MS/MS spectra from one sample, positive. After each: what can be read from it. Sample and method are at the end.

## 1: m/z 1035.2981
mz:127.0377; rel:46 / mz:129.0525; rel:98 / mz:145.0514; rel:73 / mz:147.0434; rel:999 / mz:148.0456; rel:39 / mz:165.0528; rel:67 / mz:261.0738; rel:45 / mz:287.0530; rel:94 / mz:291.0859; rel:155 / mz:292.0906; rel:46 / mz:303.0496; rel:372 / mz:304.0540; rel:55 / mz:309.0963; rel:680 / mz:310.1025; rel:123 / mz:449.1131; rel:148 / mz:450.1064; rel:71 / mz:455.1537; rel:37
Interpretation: Ion formula C47H55O26+; adduct and structure open. RT = 4.4 min.
Peak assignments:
309.0963: C15H17O7+
303.0496: C15H11O7+
291.0859: C15H15O6+
287.0530: C15H11O6+
261.0738: C14H13O5+
147.0434: C9H7O2+
127.0377: C6H7O3+

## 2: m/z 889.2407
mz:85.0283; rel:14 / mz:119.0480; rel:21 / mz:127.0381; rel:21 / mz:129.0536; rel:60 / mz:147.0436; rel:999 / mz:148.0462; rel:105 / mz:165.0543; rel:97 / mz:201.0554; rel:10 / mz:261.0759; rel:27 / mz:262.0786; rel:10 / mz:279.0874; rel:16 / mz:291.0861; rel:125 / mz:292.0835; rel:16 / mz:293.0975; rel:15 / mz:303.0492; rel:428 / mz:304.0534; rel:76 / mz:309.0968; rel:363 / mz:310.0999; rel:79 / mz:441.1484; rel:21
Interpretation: Level 2: camelliquercetiside C | C41H44O22 | [M+H]+ | CC1OC(OCC2OC(Oc3c(-c4ccc(O)c(O)c4)oc4cc(O)cc(O)c4c3=O)C(OC(=O)C=Cc3ccc(O)cc3)C(OC3OCC(O)C(O)C3O)C2O)C(O)C(O)C1O Isomers are not excluded. RT = 4.5 min.
Peak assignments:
309.0968: C15H17O7+
303.0492: C15H11O7+
291.0861: C15H15O6+
279.0874: C14H15O6+
261.0759: C14H13O5+
201.0554: C12H9O3+
165.0543: C9H9O3+
147.0436: C9H7O2+
129.0536: C6H9O3+
127.0381: C6H7O3+
119.0480: C8H7O+

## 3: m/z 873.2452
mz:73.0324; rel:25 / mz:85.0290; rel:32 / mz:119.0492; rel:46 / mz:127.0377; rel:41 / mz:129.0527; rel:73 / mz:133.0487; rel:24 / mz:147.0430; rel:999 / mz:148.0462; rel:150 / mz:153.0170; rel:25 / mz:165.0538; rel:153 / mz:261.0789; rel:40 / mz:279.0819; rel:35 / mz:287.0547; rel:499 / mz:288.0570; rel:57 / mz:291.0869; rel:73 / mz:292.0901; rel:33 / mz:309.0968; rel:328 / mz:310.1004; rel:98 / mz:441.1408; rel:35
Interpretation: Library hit: camellikaempferoside A; C41H44O21; [M+H]+; C1OC(OC2C(O)C(COC3OC(C)C(O)C(O)C3O)OC(Oc3c(-c4ccc(O)cc4)oc4cc(O)cc(O)c4c3=O)C2OC(=O)C=Cc2ccc(O)cc2)C(O)C(O)C1O. No standard was run, so an isomer is possible. RT = 4.6 min.
Peak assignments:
309.0968: C15H17O7+
291.0869: C15H15O6+
287.0547: C15H11O6+
261.0789: C7H17O10+
165.0538: C9H9O3+
147.0430: C9H7O2+
127.0377: C6H7O3+
119.0492: C8H7O+

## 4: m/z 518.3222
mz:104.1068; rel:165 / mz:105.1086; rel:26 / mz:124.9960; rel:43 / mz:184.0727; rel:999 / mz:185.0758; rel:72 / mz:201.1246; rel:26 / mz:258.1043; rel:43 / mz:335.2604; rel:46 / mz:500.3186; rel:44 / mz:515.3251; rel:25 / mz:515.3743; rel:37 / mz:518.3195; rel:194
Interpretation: lysophosphatidylcholine; LPC 18:3; C26H48NO7P; [M+H]+. RT = 6.5 min.
Peak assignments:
518.3195: C26H49NO7P+ (precursor)
184.0727: C5H15NO4P+
104.1068: C5H14NO+

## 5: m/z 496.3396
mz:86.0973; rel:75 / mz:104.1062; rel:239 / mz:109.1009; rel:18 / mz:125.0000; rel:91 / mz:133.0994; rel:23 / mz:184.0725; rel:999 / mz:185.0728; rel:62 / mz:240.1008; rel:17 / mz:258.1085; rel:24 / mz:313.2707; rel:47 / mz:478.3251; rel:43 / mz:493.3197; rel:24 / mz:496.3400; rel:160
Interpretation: Level 3: LPC 16:0 | C24H50NO7P | [M+H]+. RT = 7.0 min.
Peak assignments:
496.3400: C24H51NO7P+ (precursor)
478.3251: C24H49NO6P+ (H2O lost)
313.2707: C19H37O3+
184.0725: C5H15NO4P+
125.0000: C2H6O4P+
104.1062: C5H14NO+
86.0973: C5H12N+

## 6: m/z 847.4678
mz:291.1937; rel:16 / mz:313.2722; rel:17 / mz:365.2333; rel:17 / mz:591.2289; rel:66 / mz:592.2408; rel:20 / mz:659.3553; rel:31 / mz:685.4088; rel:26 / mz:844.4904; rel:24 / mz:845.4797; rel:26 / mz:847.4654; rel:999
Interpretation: No annotation. RT = 7.5 min

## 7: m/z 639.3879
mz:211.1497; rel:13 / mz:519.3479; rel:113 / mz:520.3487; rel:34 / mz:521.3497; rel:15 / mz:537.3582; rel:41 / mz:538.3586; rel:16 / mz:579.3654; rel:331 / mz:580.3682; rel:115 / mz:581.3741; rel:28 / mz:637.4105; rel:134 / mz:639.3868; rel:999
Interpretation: Likely formula C36H56O8 ([M+Na]+, ion C36H56NaO8+). RT = 7.7 min.
Structure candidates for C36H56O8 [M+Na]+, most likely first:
CC(=O)OC(CC(C)C1=C2CC(OC(C)=O)C3C4(C)CCC(=O)C(C)(C)C4CCC3(C)C2(C)CC1)C(OC(C)=O)C(C)(C)O, p=0.05
CC(=O)OC1CC2(C)C3CC(OC(C)=O)C4C(C)(C)C(OC(C)=O)CCC45CC35CCC2(C)C1C1(C)CCC(C(C)(C)O)O1, p=0.05
something else, p=0.90
Peak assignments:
639.3868: C36H56NaO8+ (precursor)
537.3582: C34H49O5+
519.3479: C34H47O4+

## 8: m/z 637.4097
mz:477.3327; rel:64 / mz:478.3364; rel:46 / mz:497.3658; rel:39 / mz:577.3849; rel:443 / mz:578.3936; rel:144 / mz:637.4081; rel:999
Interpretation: Likely formula C37H58O7 ([M+Na]+, ion C37H58NaO7+). RT = 8.1 min.
Peak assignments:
637.4081: C37H58NaO7+ (precursor)
577.3849: C35H54NaO5+ (C2H4O2 lost)

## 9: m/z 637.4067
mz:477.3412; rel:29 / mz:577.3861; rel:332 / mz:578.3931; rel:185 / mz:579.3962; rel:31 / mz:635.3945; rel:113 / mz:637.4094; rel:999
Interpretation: Likely formula C37H58O7 ([M+Na]+, ion C37H58NaO7+). RT = 8.1 min

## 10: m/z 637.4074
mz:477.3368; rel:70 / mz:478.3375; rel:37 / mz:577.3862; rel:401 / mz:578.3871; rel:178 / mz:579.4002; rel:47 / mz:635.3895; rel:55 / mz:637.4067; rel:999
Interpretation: Likely formula C37H58O7 ([M+Na]+, ion C37H58NaO7+). RT = 8.2 min.
Peak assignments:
637.4067: C37H58NaO7+ (precursor)
477.3368: C32H45O3+

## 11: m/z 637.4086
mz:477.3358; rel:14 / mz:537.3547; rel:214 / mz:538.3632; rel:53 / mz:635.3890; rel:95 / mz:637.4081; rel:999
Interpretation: Likely formula C37H58O7 ([M+Na]+, ion C37H58NaO7+). RT = 8.3 min.
Structure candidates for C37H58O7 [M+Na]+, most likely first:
CC=C(C)C(=O)OC1CC(C)(C)CC2C3=CCC4C5(C)CCC(O)C(C)(C)C5CCC4(C)C3(C)C(O)C(O)C12COC(C)=O, p=0.11
CC=C(C)C(=O)OC1C(O)C2(COC(C)=O)C(O)CC3(C)C(=CCC4C5(C)CCC(O)C(C)(C)C5CCC43C)C2CC1(C)C, p=0.06
CC=C(C)C(=O)OC1CC(C)(C)CC2C3=CCC4C5(C)CCC(O)C(C)(C)C5CCC4(C)C3(C)C(O)C(OC(C)=O)C12CO, p=0.05
CC=C(C)C(=O)OC1CC(C)(C)CC2C3=CCC4C5(C)CCC(O)C(C)(C)C5CCC4(C)C3(C)C(OC(C)=O)C(O)C12CO, p=0.05
something else, p=0.73

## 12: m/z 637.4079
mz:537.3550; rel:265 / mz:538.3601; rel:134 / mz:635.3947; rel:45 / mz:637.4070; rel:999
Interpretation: Likely formula C37H58O7 ([M+Na]+, ion C37H58NaO7+). RT = 8.3 min.
Structure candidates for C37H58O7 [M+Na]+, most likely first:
CC=C(C)C(=O)OC1CC(C)(C)CC2C3=CCC4C5(C)CCC(O)C(C)(C)C5CCC4(C)C3(C)C(O)C(O)C12COC(C)=O, p=0.11
CC=C(C)C(=O)OC1C(O)C2(COC(C)=O)C(O)CC3(C)C(=CCC4C5(C)CCC(O)C(C)(C)C5CCC43C)C2CC1(C)C, p=0.06
CC=C(C)C(=O)OC1CC(C)(C)CC2C3=CCC4C5(C)CCC(O)C(C)(C)C5CCC4(C)C3(C)C(O)C(OC(C)=O)C12CO, p=0.05
CC=C(C)C(=O)OC1CC(C)(C)CC2C3=CCC4C5(C)CCC(O)C(C)(C)C5CCC4(C)C3(C)C(OC(C)=O)C(O)C12CO, p=0.05
something else, p=0.73

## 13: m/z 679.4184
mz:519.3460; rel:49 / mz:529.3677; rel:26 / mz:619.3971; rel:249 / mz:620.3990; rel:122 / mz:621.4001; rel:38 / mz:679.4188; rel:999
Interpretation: Likely formula C39H60O8 ([M+Na]+, ion C39H60NaO8+). RT = 8.3 min

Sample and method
Source given for the study: food metagenome
Mass spectrometer: maXis
Method: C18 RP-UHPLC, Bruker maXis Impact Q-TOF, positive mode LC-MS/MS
Extract: ethanol
Material: food and beverage
Project: Global Foodomics dataset 3500
Accession: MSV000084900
